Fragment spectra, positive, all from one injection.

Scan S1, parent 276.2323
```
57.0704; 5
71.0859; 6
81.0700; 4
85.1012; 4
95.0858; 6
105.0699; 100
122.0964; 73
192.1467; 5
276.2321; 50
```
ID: Level 2: phenylethylamide 275 | C18H29NO | [M+H]+ | CCCCCCCCCC(=O)NCCc1ccccc1. Retention 405 s.
Peak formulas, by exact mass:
- m/z 276.2321 C18H30NO+ (precursor)
- m/z 122.0964 C8H12N+ from *NCCc1ccccc1
- m/z 105.0699 C8H9+
- m/z 95.0858 C7H11+
- m/z 85.1012 C6H13+
- m/z 81.0700 C6H9+
- m/z 71.0859 C5H11+ from *CCCCC
- m/z 57.0704 C4H9+ from *CCCC

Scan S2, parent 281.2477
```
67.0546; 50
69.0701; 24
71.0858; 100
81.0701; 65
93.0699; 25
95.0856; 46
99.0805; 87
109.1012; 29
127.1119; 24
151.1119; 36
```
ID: C18H32O2, [M+H]+: FA 18:2 or an isomer (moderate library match). Ambiguous: Chaulmoogric Acid fits too. Retention 406 s.
Peak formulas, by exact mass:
- m/z 109.1012 C8H13+
- m/z 99.0805 C6H11O+
- m/z 95.0856 C7H11+
- m/z 93.0699 C7H9+
- m/z 81.0701 C6H9+
- m/z 71.0858 C5H11+
- m/z 69.0701 C5H9+
- m/z 67.0546 C5H7+

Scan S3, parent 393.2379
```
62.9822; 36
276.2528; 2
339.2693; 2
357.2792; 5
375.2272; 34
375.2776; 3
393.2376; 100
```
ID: Unknown. Retention 408 s.

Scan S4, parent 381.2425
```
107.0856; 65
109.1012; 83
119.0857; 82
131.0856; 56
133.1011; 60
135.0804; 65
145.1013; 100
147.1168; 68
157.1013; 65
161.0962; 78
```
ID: Ion formula C25H33O3+; adduct and structure open. Estimated probability 0.99. Retention 409 s.
Peak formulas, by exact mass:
- m/z 161.0962 C11H13O+
- m/z 157.1013 C12H13+
- m/z 147.1168 C11H15+
- m/z 145.1013 C11H13+
- m/z 135.0804 C9H11O+
- m/z 133.1011 C10H13+
- m/z 131.0856 C10H11+
- m/z 119.0857 C9H11+
- m/z 109.1012 C8H13+
- m/z 107.0856 C8H11+

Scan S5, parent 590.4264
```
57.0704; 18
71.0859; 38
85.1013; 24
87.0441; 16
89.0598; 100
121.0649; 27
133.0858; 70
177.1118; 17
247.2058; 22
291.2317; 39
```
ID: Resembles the [M+NH4]+ spectrum of Nonoxynol-9 (CCCCCCCCCc1ccc(OCCOCCOCCOCCOCCOCCOCCOCCOCCO)cc1, m/z 634.4525); the precursor differs by -C2H4O. Likely C31H56O9, observed as [M+NH4]+. Retention 414 s.
Peak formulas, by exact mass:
- m/z 291.2317 C19H31O2+
- m/z 247.2058 C17H27O+
- m/z 121.0649 C8H9O+
- m/z 87.0441 C4H7O2+
- m/z 85.1013 C6H13+
- m/z 71.0859 C5H11+
- m/z 57.0704 C4H9+

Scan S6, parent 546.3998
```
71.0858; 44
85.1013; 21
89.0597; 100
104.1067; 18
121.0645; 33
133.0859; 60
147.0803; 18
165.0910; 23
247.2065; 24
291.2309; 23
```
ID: Likely formula C29H52O8 ([M+NH4]+, ion C29H56NO8+). Likely class: Phenol ethers. Estimated probability 0.98. Retention 415 s.
Chance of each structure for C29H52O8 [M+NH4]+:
- CCCCCCCCCc1ccc(OCCOCCOCCOCCOCCOCCOCCO)cc1 (49%)
- CCCCCCC(C)(C)c1ccc(OCCOCCOCCOCCOCCOCCOCCO)cc1 (6%)
- CCC(C)CCC(CC)c1ccc(OCCOCCOCCOCCOCCOCCOCCO)cc1 (5%)
- CC(C)CCCCCCc1ccc(OCCOCCOCCOCCOCCOCCOCCO)cc1 (3%)
- something else (37%)
Peak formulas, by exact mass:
- m/z 291.2309 C19H31O2+
- m/z 247.2065 C17H27O+
- m/z 165.0910 C10H13O2+
- m/z 147.0803 C10H11O+
- m/z 121.0645 C8H9O+
- m/z 85.1013 C6H13+
- m/z 71.0858 C5H11+

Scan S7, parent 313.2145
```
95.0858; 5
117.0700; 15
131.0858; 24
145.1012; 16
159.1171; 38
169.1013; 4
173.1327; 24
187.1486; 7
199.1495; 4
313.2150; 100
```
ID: Ion formula C19H30NaO2+; adduct and structure open. This ion alone may not settle the call. Estimated probability 0.96. Retention 419 s.
Peak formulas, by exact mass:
- m/z 313.2150 C19H30NaO2+ (precursor)
- m/z 187.1486 C14H19+
- m/z 173.1327 C13H17+
- m/z 169.1013 C13H13+
- m/z 159.1171 C12H15+
- m/z 145.1012 C11H13+
- m/z 131.0858 C10H11+
- m/z 117.0700 C9H9+
- m/z 95.0858 C7H11+

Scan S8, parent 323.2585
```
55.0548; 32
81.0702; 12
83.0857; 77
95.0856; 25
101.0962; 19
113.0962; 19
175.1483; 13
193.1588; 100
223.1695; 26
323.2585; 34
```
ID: Ion formula C20H35O3+; adduct and structure open. Estimated probability 0.99. Retention 426 s.
Peak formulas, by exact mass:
- m/z 323.2585 C20H35O3+ (precursor)
- m/z 223.1695 C14H23O2+
- m/z 193.1588 C13H21O+
- m/z 175.1483 C13H19+
- m/z 113.0962 C7H13O+
- m/z 101.0962 C6H13O+
- m/z 95.0856 C7H11+
- m/z 83.0857 C6H11+
- m/z 81.0702 C6H9+
- m/z 55.0548 C4H7+

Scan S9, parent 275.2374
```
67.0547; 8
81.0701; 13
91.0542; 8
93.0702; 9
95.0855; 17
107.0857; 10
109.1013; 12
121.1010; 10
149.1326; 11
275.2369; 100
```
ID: Ion formula C19H31O+; adduct and structure open. Estimated probability 1.00. Retention 449 s.
Chance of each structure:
- Androstane-3,17-diol, CC12CCC3C(CCC4CC(O)CCC43C)C1CCC2O as [M+H-H2O]+ (13%)
- CC12CCC3C(CCC4CC=CCC43C)C1CCC2O as [M+H]+ (5%)
- CC(C)C(=O)OC1(C)CCC23CC1C(C)(C)C2CCC3C as [M+H-H2O]+ (3%)
- something else (79%)
Peak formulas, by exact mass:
- m/z 275.2369 C19H31O+ (precursor)
- m/z 149.1326 C11H17+
- m/z 121.1010 C9H13+
- m/z 109.1013 C8H13+
- m/z 107.0857 C8H11+
- m/z 95.0855 C7H11+
- m/z 93.0702 C7H9+
- m/z 91.0542 C7H7+
- m/z 81.0701 C6H9+
- m/z 67.0547 C5H7+

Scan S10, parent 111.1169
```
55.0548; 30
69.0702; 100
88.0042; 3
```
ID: Ion formula C8H15+; adduct and structure open. Estimated probability 1.00. Retention 501 s.
Peak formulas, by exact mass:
- m/z 69.0702 C5H9+ loss of C3H6
- m/z 55.0548 C4H7+ loss of C4H8

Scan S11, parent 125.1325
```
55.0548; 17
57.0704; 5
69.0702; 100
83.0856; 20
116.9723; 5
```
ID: Ion formula C9H17+; adduct and structure open. Estimated probability 1.00. Retention 503 s.
Peak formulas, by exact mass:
- m/z 83.0856 C6H11+ loss of C3H6
- m/z 69.0702 C5H9+ loss of C4H8
- m/z 57.0704 C4H9+ loss of C5H8
- m/z 55.0548 C4H7+ loss of C5H10

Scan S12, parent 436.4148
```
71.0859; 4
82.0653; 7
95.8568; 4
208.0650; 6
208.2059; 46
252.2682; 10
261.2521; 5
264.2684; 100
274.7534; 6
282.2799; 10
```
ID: Lipid: Cer 28:1;O2 (C28H55NO3, [M+H-H2O]+). Retention 543 s.
Peak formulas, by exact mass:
- m/z 282.2799 C18H36NO+
- m/z 264.2684 C18H34N+
- m/z 252.2682 C17H34N+
- m/z 208.2059 C14H26N+
- m/z 82.0653 C5H8N+
- m/z 71.0859 C5H11+

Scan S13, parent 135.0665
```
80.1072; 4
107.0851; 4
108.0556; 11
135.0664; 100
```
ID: Likely formula C6H6N4 ([M+H]+, ion C6H7N4+). Estimated probability 0.91. Retention 549 s.
Chance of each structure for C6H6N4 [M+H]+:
- 2-(1H-imidazol-2-yl)-1H-imidazole, c1c[nH]c(-c2ncc[nH]2)n1 (23%)
- 9-methylpurine, Cn1cnc2cncnc21 (6%)
- 1,2,3,4-tetrahydropyrazine-5,6-dicarbonitrile, N#CC1=C(C#N)NCCN1 (6%)
- something else (65%)
Peak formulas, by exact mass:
- m/z 135.0664 C6H7N4+ (precursor)
- m/z 108.0556 C5H6N3+ loss of HCN

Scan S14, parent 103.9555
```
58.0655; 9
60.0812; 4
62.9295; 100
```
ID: Not annotated. Retention 554 s.

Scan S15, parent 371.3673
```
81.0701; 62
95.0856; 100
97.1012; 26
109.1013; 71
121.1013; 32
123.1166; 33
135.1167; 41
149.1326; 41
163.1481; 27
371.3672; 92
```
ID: Ion formula C27H47+; adduct and structure open. Estimated probability 1.00. Retention 617 s.
Peak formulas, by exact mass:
- m/z 371.3672 C27H47+ (precursor)
- m/z 163.1481 C12H19+
- m/z 149.1326 C11H17+
- m/z 135.1167 C10H15+
- m/z 123.1166 C9H15+
- m/z 121.1013 C9H13+
- m/z 109.1013 C8H13+
- m/z 97.1012 C7H13+
- m/z 95.0856 C7H11+
- m/z 81.0701 C6H9+

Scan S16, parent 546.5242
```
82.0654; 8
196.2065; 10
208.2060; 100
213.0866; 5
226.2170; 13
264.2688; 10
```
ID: Ion formula C36H68NO2+; adduct and structure open. Estimated probability 0.99. Retention 642 s.
Peak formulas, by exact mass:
- m/z 264.2688 C18H34N+
- m/z 226.2170 C14H28NO+
- m/z 208.2060 C14H26N+
- m/z 196.2065 C13H26N+
- m/z 82.0654 C5H8N+

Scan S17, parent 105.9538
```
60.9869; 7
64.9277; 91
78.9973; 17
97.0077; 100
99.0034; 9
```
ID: Unknown. Retention 716 s.

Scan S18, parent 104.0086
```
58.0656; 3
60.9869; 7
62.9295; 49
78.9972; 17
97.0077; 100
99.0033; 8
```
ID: Not annotated. Retention 722 s.

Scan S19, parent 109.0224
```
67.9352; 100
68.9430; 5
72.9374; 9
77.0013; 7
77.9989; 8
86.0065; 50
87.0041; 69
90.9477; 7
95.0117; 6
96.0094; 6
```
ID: No confident match or formula. Retention 724 s.

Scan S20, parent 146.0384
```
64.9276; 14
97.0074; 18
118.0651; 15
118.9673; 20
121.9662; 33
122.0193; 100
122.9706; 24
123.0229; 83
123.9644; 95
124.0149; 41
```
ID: Not annotated. Retention 731 s.

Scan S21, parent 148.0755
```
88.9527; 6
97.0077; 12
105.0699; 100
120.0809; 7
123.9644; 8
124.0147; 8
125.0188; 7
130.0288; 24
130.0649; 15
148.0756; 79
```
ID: Likely formula C9H9NO ([M+H]+, ion C9H10NO+). Estimated probability 0.90. Retention 733 s.
Chance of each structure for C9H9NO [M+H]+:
- 2-phenylethyl isocyanate, O=C=NCCc1ccccc1 (46%)
- 1-isocyanatoethylbenzene, CC(N=C=O)c1ccccc1 (4%)
- something else (50%)
Peak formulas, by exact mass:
- m/z 148.0756 C9H10NO+ (precursor)
- m/z 130.0649 C9H8N+ loss of H2O
- m/z 120.0809 C8H10N+ loss of CO
- m/z 105.0699 C8H9+ loss of HNCO

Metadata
Source given for the study: environmental samples
Mass spectrometer: Q Exactive
Preparation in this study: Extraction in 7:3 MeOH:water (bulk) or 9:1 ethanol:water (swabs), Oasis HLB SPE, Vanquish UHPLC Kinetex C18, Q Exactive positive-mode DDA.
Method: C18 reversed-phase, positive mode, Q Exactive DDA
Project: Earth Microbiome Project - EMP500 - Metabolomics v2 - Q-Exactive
